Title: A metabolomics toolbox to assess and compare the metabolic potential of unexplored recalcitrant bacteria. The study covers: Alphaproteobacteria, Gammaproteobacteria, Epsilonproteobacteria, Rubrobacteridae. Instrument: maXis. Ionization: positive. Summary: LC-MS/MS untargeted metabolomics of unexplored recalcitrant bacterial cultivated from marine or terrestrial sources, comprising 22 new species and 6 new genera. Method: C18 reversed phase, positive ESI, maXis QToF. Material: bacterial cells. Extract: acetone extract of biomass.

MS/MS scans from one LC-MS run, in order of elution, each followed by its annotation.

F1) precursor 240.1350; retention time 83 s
194.129:100[C10H16N3O+ loss of CH2O2] 240.135:56[precursor] 110.072:21[C5H8N3+ loss of C6H10O3] 83.061:14[C4H7N2+ loss of C7H11NO3] 195.132:13 95.061:10[C5H7N2+ loss of C6H11NO3] 93.045:10[C5H5N2+ loss of C6H13NO3] 179.118:6[C10H15N2O+ loss of CH3NO2] 113.035:4[C4H5N2O2+ loss of C7H13NO] 156.078:4[C6H10N3O2+ loss of C5H8O] 112.087:3 195.113:3
Call: Ion C11H18N3O3+, likely [M+H]+ of C11H17N3O3; structure open.

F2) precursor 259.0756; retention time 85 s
156.049:100[C7H10NOS+ loss of C3H5NO3] 96.045:22[C5H6NO+ loss of C5H9NO3S] 162.023:16[C5H8NO3S+ loss of C5H7NO] 81.034:16[C5H5O+ loss of C5H10N2O3S] 110.035:11 118.086:10[C5H12NO2+ loss of C5H3NO2S] 157.051:10 139.022:7[C7H7OS+ loss of C3H8N2O3] 74.006:7[C2H4NS+ loss of C8H11NO4] 129.067:6[C5H9N2O2+ loss of C5H6O2S] 130.050:6[C5H8NO3+ loss of C5H7NOS] 158.044:6[C6H8NO4+ loss of C4H7NS] 113.006:6[C5H5OS+ loss of C5H10N2O3] 259.076:6[precursor] 242.049:5[C10H12NO4S+ loss of NH3] 140.069:5 127.062:5 144.012:4[C5H6NO2S+ loss of C5H9NO2] 78.034:4[C5H4N+ loss of C5H11NO4S]
Call: Ion C10H15N2O4S+, likely [M+H]+ of C10H14N2O4S; structure open.
Ranked candidates for C10H14N2O4S [M+H]+: 12% O=C(O)CNC(=O)C1CSC(C2CC=CO2)N1 (in silico); 4% CC12CCC(=O)N1C(C(=O)NCC(=O)O)CS2; 84% other

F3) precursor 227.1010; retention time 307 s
116.071:100[C5H10NO2+ loss of C5H5NO2] 84.044:75[C4H6NO+ loss of C6H9NO3] 70.065:42[C4H8N+ pyrrolinium (proline/pyrrolidine immonium)] 227.103:16[precursor] 181.098:15[C9H13N2O2+ loss of CH2O2] 209.092:7[C10H13N2O3+ loss of H2O] 117.073:5
Call: Level 2: PyroGlu-Pro | C10H14N2O4 | [M+H]+ | O=C1CCC(C(=O)N2CCCC2C(=O)O)N1

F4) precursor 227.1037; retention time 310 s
116.071:100[C5H10NO2+ loss of C5H5NO2] 84.044:60[C4H6NO+ loss of C6H9NO3] 70.065:50[C4H8N+ pyrrolinium (proline/pyrrolidine immonium)] 227.103:16[precursor] 181.097:13[C9H13N2O2+ loss of CH2O2] 209.092:8[C10H13N2O3+ loss of H2O] 117.075:4 85.047:3
Call: [M+H]+ of PyroGlu-Pro (C10H14N2O4); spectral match. O=C1CCC(C(=O)N2CCCC2C(=O)O)N1 Regioisomers cannot be ruled out by MS2.

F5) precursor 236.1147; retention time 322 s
152.057:100[C5H6N5O+ loss of C5H8O] 135.030:16[C5H3N4O+ loss of C5H11NO] 110.035:10[C4H4N3O+ loss of C6H10N2O] 236.115:7[precursor] 198.932:6 153.060:6 216.941:4
Call: Ion C10H14N5O2+, likely [M+H]+ of C10H13N5O2; structure open.
Ranked candidates for C10H13N5O2 [M+H]+: 18% 3-methyl-N-(6-oxo-1,7-dihydropurin-2-yl)butanamide, CC(C)CC(=O)Nc1nc2nc[nH]c2c(=O)[nH]1; 6% N-(6-oxo-1,7-dihydropurin-2-yl)pentanamide, CCCCC(=O)Nc1nc2nc[nH]c2c(=O)[nH]1; 4% 6-(tetrahydrofuran-2-ylmethoxy)-9H-purin-2-amine, Nc1nc(OCC2CCCO2)c2nc[nH]c2n1; 72% other

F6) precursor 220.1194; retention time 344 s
136.062:100[C5H6N5+ loss of C5H8O] 220.119:60[precursor] 119.036:18[C5H3N4+ loss of C5H11NO] 137.066:7 92.025:5[C4H2N3+ loss of C6H12N2O] 94.040:5[C4H4N3+ loss of C6H10N2O]
Call: Ion C10H14N5O+, likely [M+H]+ of C10H13N5O; structure open.
Ranked candidates for C10H13N5O [M+H]+: 10% Zeatin, CC(=CCNc1nc[nH]c2ncnc1-2)CO; 5% 3-(6-aminopurin-9-yl)cyclopentan-1-ol, Nc1ncnc2c1ncn2C1CCC(O)C1; 85% other

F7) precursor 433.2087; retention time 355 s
188.071:100[C11H10NO2+] 205.097:33[C11H13N2O2+] 146.060:31[C9H8NO+] 118.065:21[C8H8N+] 189.074:13 206.101:8 144.080:6[C10H10N+] 132.081:5[C9H10N+] 159.092:4[C10H11N2+] 143.072:4 147.063:4 170.061:4
Call: Ion C21H29N4O6+, likely [M+H]+ of C21H28N4O6; structure open.

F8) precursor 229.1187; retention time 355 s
84.044:100[C4H6NO+ loss of C6H11NO3] 72.081:81[C4H10N+ loss of C6H7NO4] 183.113:76[C9H15N2O2+ loss of CH2O2] 118.086:57[C5H12NO2+ loss of C5H5NO2] 155.118:10[C8H15N2O+ loss of C2H2O3] 138.091:9[C8H12NO+ loss of C2H5NO3] 184.116:8 229.119:4[precursor] 85.048:4
Call: The ion is C10H17N2O4+. Likely class: Carboxylic acids and derivatives.
Ranked candidates for C10H16N2O4 [M+H]+: 29% Pyroglutamylvaline, CC(C)C(NC(=O)C1CCC(=O)N1)C(=O)O; 7% 3-(3,6-dioxo-5-propan-2-ylpiperazin-2-yl)propanoic acid, CC(C)C1NC(=O)C(CCC(=O)O)NC1=O; 64% other

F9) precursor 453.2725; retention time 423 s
227.140:100[C11H19N2O3+] 228.143:12 68.049:11[C4H6N+] 86.096:11[C5H12N+] 86.060:8[C4H8NO+] 181.134:6[C10H17N2O+] 153.139:4[C9H17N2+]
Call: The ion is C22H37N4O6+.

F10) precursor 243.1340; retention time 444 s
86.096:100[C5H12N+ loss of C6H7NO4] 84.044:79[C4H6NO+ loss of C7H13NO3] 132.102:77[C6H14NO2+ loss of C5H5NO2] 197.129:39[C10H17N2O2+ loss of CH2O2] 129.066:8[C5H9N2O2+ loss of C6H10O2] 85.048:6 198.132:5 141.066:5 87.100:5 243.132:4[precursor] 133.105:4
Call: Level 3: related to the [M+H]+ ion of Pyroglutamylvaline, CC(C)C(NC(=O)C1CCC(=O)N1)C(=O)O, with +CH2 (+14.0157 Da). That gives C11H18N2O4 ([M+H]+). Likely change: one more CH2 (methylated form or homolog). The formula is firmer than the structure.

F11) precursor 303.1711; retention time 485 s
188.071:100[C11H10NO2+ loss of C6H13NO] 245.129:99[C14H17N2O2+ loss of C3H6O] 118.065:29[C8H8N+ loss of C9H15NO3] 116.071:22[C5H10NO2+ loss of C12H13NO] 130.065:19[C9H8N+ loss of C8H15NO3] 246.133:18 146.060:15[C9H8NO+ loss of C8H15NO2] 189.074:12 144.081:8[C10H10N+ loss of C7H13NO3] 143.074:7 159.092:6[C10H11N2+ loss of C7H12O3] 132.081:6[C9H10N+ loss of C8H13NO3] 115.055:5[C9H7+ loss of C8H16N2O3] 228.101:4 117.072:4 70.065:4 147.064:4 142.066:4 170.060:4 205.097:3
Call: Ion C17H23N2O3+, likely [M+H]+ of C17H22N2O3; structure open.

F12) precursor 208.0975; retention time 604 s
132.044:100[C8H6NO+ loss of C3H8O2] 150.055:42[C8H8NO2+ loss of C3H6O] 77.039:15[C6H5+ loss of C5H9NO3] 105.034:7[C7H5O+ loss of C4H9NO2] 130.065:6[C9H8N+ loss of C2H6O3] 105.045:5 133.048:5 148.076:4[C9H10NO+ loss of C2H4O2] 104.050:4[C7H6N+ loss of C4H8O3] 151.058:4
Call: Ion C11H14NO3+, likely [M+H]+ of C11H13NO3; structure open. Likely class: Benzene and substituted derivatives.
Ranked candidates for C11H13NO3 [M+H]+: 19% CC(=O)CCNc1ccccc1C(=O)O (in silico); 81% other

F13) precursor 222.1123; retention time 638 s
146.060:100[C9H8NO+ loss of C3H8O2] 164.071:44[C9H10NO2+ loss of C3H6O] 77.039:11[C6H5+ loss of C6H11NO3] 147.063:10 91.054:7[C7H7+ loss of C5H9NO3] 165.074:4 105.034:4 118.065:4 105.045:3
Call: Ion C12H16NO3+, likely [M+H]+ of C12H15NO3; structure open.
Ranked candidates for C12H15NO3 [M+H]+: 22% CC(=O)CC(C)Nc1ccccc1C(=O)O (in silico); 78% other

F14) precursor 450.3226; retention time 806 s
414.301:100[C26H40NO3+ loss of 2 H2O] 339.270:44[C24H35O+ loss of C2H9NO4] 415.305:29 321.259:21[C24H33+ loss of C2H11NO5] 105.070:14[C8H9+] 76.039:12[C2H6NO2+] 215.180:12[C16H23+] 340.273:11 119.086:11[C9H11+] 107.086:11[C8H11+] 93.070:10[C7H9+] 81.070:10[C6H9+] 95.086:9[C7H11+] 121.102:9[C9H13+] 131.086:8[C10H11+] 149.133:8[C11H17+] 91.054:8[C7H7+] 79.054:7[C6H7+] 109.102:7[C8H13+] 147.117:7[C11H15+] 135.117:7[C10H15+] 211.148:7[C16H19+]
Call: Glycoursodeoxycholic acid, CC(CCC(=O)NCC(=O)O)C1CCC2C3C(O)CC4CC(O)CCC4(C)C3CCC12C or a close isomer (C26H43NO5, [M+H]+).
Ranked candidates for C26H43NO5 [M+H]+: 30% glycodeoxycholic acid, CC(CCC(=O)NCC(=O)O)C1CCC2C3CCC4CC(O)CCC4(C)C3CC(O)C12C; 11% Glycoursodeoxycholic acid, CC(CCC(=O)NCC(=O)O)C1CCC2C3C(O)CC4CC(O)CCC4(C)C3CCC12C; 59% other

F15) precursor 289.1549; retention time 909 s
233.093:100[C8H19NaO4P+ loss of C4H8] 289.155:70[precursor] 177.030:42[C4H11NaO4P+ loss of C8H16] 234.095:9 120.966:5
Call: Ion C12H27NaO4P+, likely [M+Na]+ of C12H27O4P; structure open. Likely class: Organic phosphoric acids and derivatives.
Ranked candidates for C12H27O4P [M+Na]+: 27% Triisobutyl phosphate, CC(C)COP(=O)(OCC(C)C)OCC(C)C; 6% Tributyl phosphate, CCCCOP(=O)(OCCCC)OCCCC; 67% other

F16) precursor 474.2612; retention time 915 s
311.260:100[C19H35O3+ loss of C2H7NNaO4P] 431.219:86[C19H37NaO7P+ loss of C2H5N] 164.009:84[C2H8NNaO4P+] 120.967:53 432.222:21 312.263:20 474.259:19[precursor] 333.241:11[C19H34NaO3+ loss of C2H8NO4P] 69.070:9[C5H9+] 81.070:7[C6H9+] 95.086:6[C7H11+] 83.086:6[C6H11+] 93.071:5[C7H9+] 67.055:5[C5H7+] 121.102:4 145.998:4
Call: Ion C21H42NNaO7P+, likely [M+Na]+ of C21H42NO7P; structure open.

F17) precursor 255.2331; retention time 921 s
83.086:100[C6H11+ loss of C10H20O2] 135.118:85[C10H15+ loss of C6H16O2] 69.070:82[C5H9+ loss of C11H22O2] 97.102:82[C7H13+ loss of C9H18O2] 149.133:61 81.070:58[C6H9+ loss of C10H22O2] 95.086:57[C7H11+ loss of C9H20O2] 121.102:55[C9H13+ loss of C7H18O2] 97.065:52[C6H9O+ loss of C10H22O] 71.086:52[C5H11+ loss of C11H20O2] 107.086:43[C8H11+ loss of C8H20O2] 219.212:43[C16H27+ loss of 2 H2O] 163.149:38 85.101:35[C6H13+ loss of C10H18O2] 139.113:33[C9H15O+ loss of C7H16O] 109.102:32[C8H13+ loss of C8H18O2] 93.071:32[C7H9+ loss of C9H22O2] 111.081:32[C7H11O+ loss of C9H20O] 125.097:29[C8H13O+ loss of C8H18O] 67.055:27[C5H7+ loss of C11H24O2] 111.117:26[C8H15+ loss of C8H16O2] 79.055:24[C6H7+ loss of C10H24O2]
Call: The ion is C16H31O2+.

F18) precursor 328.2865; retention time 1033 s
86.097:100[C5H12N+] 326.381:89 132.103:65[C6H14NO2+ loss of C13H24O] 69.070:8[C5H9+] 87.100:6 71.086:5[C5H11+] 133.106:5 186.222:5[C12H28N+ loss of C7H10O3] 95.086:3 282.280:3
Call: Ion C19H38NO3+, likely [M+H]+ of C19H37NO3; structure open.
Ranked candidates for C19H37NO3 [M+H]+: 12% 3-methyl-2-(tridecanoylamino)pentanoic acid, CCCCCCCCCCCCC(=O)NC(C(=O)O)C(C)CC (in silico); 88% other

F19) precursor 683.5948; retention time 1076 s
86.097:100[C5H12N+] 132.102:85[C6H14NO2+] 342.302:46[C20H40NO3+] 296.296:22[C19H38NO+] 343.305:11 324.291:8[C20H38NO2+] 133.106:6 87.100:5 69.070:5[C5H9+] 297.299:4
Call: The ion is C40H79N2O6+.
Ranked candidates for C20H39NO3 [2M+H]+: 25% 3-methyl-2-(tetradecanoylamino)pentanoic acid, CCCCCCCCCCCCCC(=O)NC(C(=O)O)C(C)CC; 7% Leu-C14:0, CCCCCCCCCCCCCC(=O)NC(CC(C)C)C(=O)O; 3% 2-(tetradecanoylamino)hexanoic acid, CCCCCCCCCCCCCC(=O)NC(CCCC)C(=O)O; 65% other
